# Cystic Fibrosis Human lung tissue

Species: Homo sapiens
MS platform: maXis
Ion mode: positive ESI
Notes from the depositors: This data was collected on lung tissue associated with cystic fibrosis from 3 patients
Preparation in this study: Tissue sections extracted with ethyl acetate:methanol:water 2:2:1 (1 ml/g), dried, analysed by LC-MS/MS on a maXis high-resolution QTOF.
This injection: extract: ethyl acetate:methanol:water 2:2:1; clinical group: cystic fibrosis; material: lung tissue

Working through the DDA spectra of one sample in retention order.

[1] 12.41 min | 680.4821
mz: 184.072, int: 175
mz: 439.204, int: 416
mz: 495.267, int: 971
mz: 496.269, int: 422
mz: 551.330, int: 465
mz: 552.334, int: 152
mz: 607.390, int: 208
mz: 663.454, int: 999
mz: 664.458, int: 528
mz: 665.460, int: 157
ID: Composition C42H67NO4P+; not identified further. Class: Organic phosphoric acids and derivatives.
Peak assignments: 664.458 C41H63NO4P+ loss of CH4; 663.454 C42H64O4P+ loss of NH3; 607.390 C38H56O4P+ loss of C4H11N; 551.330 C34H48O4P+ loss of C8H19N; 495.267 C30H40O4P+ loss of C12H27N; 439.204 C26H32O4P+

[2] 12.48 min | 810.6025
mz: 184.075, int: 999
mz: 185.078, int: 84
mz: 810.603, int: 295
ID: Level 3: PC 38:4 | C46H84NO8P | [M+H]+.

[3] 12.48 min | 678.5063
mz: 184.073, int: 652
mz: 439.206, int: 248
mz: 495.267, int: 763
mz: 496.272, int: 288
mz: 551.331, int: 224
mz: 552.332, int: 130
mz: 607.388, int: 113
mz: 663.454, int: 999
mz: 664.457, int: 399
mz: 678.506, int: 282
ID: Lipid: PC 28:0 (C36H72NO8P, [M+H]+).

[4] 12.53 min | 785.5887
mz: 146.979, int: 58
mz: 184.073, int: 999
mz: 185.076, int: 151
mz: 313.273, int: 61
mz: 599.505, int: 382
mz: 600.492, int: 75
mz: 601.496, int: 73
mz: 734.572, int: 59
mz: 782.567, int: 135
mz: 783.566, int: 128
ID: Not annotated.

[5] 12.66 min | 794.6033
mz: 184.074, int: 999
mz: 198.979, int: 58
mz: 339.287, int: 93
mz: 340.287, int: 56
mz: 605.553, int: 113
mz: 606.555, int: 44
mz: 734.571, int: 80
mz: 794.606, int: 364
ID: ether phosphatidylcholine; PC O-38:5; C46H84NO7P; [M+H]+.
Peak assignments: 794.606 C46H85NO7P+ (precursor); 605.553 C39H73O4+ loss of C7H12NO3P; 340.287 C20H38NO3+; 339.287 C21H39O3+; 198.979 C7H4O5P+

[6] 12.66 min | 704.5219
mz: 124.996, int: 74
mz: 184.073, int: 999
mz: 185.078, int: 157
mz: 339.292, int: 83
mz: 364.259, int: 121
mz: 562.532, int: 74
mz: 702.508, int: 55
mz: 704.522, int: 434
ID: PC 30:1, C38H74NO8P, [M+H]+; phosphatidylcholine by its class-specific fragments.
Peak assignments: 704.522 C38H75NO8P+ (precursor); 364.259 C18H39NO4P+; 339.292 C21H39O3+

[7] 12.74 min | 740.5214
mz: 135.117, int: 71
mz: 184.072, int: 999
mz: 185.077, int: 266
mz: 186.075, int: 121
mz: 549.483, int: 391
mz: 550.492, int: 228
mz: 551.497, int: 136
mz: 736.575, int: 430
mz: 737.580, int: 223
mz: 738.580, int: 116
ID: Composition C41H75NO8P+; not identified further. Class: Glycerophospholipids.
Peak assignments: 550.492 C31H69NO4P+ loss of C10H6O4; 135.117 C10H15+

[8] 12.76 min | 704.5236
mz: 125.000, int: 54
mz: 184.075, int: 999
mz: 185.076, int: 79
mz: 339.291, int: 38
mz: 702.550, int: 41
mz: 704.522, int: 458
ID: phosphatidylcholine; PC 30:1; C38H74NO8P; [M+H]+. Sum composition; the individual chains are not resolved.

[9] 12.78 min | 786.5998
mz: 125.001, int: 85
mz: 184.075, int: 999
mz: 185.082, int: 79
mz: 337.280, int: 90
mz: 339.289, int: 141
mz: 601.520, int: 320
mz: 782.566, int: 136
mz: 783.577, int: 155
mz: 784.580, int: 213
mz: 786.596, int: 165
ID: Lipid: PC 36:2 (C44H84NO8P, [M+H]+).
Peak assignments: 786.596 C44H85NO8P+ (precursor); 601.520 C39H69O4+ loss of C5H16NO4P; 339.289 C21H39O3+

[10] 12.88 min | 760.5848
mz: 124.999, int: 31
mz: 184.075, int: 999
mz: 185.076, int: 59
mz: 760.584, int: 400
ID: phosphatidylcholine; PC 34:1; C42H82NO8P; [M+H]+.

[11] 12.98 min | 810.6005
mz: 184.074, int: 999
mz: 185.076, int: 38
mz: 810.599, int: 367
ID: PC 38:4, C46H84NO8P, [M+H]+; phosphatidylcholine by its class-specific fragments.

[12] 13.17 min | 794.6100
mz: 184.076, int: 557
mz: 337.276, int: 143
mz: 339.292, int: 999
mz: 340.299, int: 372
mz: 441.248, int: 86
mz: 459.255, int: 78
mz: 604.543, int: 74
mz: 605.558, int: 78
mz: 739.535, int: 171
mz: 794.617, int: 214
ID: Lipid: PC O-38:5 (C46H84NO7P, [M+H]+).
Peak assignments: 794.617 C46H85NO7P+ (precursor); 605.558 C39H73O4+ loss of C7H12NO3P; 604.543 C35H75NO4P+ loss of C11H10O3; 459.255 C23H40O7P+; 340.299 C24H38N+; 339.292 C21H39O3+; 337.276 C21H37O3+

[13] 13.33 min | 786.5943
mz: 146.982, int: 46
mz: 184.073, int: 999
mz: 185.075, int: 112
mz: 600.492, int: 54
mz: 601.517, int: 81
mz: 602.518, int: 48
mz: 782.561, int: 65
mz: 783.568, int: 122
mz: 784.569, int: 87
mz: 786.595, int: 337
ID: Not annotated.

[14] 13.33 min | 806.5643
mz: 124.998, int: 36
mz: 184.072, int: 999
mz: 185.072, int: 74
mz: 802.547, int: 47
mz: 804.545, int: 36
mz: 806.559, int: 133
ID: Composition C46H81NO8P+; not identified further. Class: Glycerophospholipids.

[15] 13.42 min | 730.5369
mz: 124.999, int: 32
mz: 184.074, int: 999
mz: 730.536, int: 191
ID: C40H77NO8P+; most likely C40H76NO8P as [M+H]+. No structure assigned.

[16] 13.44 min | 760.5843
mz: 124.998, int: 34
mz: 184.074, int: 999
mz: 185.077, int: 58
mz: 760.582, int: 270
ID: phosphatidylcholine; PC 34:1; C42H82NO8P; [M+H]+.

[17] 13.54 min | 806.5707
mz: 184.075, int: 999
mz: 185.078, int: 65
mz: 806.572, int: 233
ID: phosphatidylcholine; PC 38:6; C46H80NO8P; [M+H]+.

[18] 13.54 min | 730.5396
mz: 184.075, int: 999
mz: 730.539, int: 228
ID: PC 32:2, C40H76NO8P, [M+H]+; phosphatidylcholine by its class-specific fragments.

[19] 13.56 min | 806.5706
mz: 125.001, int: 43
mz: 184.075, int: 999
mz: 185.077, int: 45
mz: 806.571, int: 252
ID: C46H81NO8P+; most likely C46H80NO8P as [M+H]+. No structure assigned.

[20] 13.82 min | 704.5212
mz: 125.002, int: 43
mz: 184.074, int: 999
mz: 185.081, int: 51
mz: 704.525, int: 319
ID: C38H75NO8P+; most likely C38H74NO8P as [M+H]+. No structure assigned.

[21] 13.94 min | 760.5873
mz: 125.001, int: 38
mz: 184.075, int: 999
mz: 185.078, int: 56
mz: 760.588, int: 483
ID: C42H83NO8P+; most likely C42H82NO8P as [M+H]+. No structure assigned. Class: Glycerophospholipids.

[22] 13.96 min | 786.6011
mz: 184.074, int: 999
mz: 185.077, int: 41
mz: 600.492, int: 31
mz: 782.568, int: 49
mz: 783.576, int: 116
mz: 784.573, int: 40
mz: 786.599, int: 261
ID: Lipid: PC 36:2 (C44H84NO8P, [M+H]+).

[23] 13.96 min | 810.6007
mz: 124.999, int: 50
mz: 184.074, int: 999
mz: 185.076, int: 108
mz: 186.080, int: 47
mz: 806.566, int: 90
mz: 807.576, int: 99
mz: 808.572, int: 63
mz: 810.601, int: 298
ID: Fragments are those of a phosphatidylcholine. Mass fits PC 38:4, C46H84NO8P, as [M+H]+.

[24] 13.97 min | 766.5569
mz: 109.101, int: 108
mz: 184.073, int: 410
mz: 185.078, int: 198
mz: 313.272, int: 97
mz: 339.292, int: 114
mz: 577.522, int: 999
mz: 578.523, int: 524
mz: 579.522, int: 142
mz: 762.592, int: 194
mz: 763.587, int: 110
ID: Fragments are those of a phosphatidylglycerol (or its isomer BMP). Mass fits PG 34:1, C40H77O10P, as [M+NH4]+.
Peak assignments: 577.522 C37H69O4+ loss of C3H12NO6P; 339.292 C21H39O3+; 313.272 C19H37O3+; 109.101 C8H13+

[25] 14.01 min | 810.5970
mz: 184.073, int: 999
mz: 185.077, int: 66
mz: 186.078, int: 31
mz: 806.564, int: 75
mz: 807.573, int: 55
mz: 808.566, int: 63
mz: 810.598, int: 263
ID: Fragments are those of a phosphatidylcholine. Mass fits PC 38:4, C46H84NO8P, as [M+H]+. Only the total of carbons and double bonds is known.

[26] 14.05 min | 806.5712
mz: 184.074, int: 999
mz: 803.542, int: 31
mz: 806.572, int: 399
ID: C46H81NO8P+; most likely C46H80NO8P as [M+H]+. No structure assigned. Class: Glycerophospholipids.

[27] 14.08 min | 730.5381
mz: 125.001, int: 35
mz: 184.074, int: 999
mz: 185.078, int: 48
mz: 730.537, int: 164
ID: C40H77NO8P+; most likely C40H76NO8P as [M+H]+. No structure assigned. Class: Glycerophospholipids.

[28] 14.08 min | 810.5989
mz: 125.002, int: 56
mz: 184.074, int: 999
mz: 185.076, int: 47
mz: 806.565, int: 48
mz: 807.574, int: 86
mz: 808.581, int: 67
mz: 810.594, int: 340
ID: Level 3: PC 38:4 | C46H84NO8P | [M+H]+. Only the total of carbons and double bonds is known.

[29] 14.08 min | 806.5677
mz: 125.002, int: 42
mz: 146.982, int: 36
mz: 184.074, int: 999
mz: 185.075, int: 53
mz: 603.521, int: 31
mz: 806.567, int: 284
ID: C46H81NO8P+; most likely C46H80NO8P as [M+H]+. No structure assigned. Class: Glycerophospholipids.

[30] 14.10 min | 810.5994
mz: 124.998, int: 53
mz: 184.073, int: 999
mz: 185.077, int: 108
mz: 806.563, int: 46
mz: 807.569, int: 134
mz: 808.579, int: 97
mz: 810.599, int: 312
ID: phosphatidylcholine; PC 38:4; C46H84NO8P; [M+H]+.
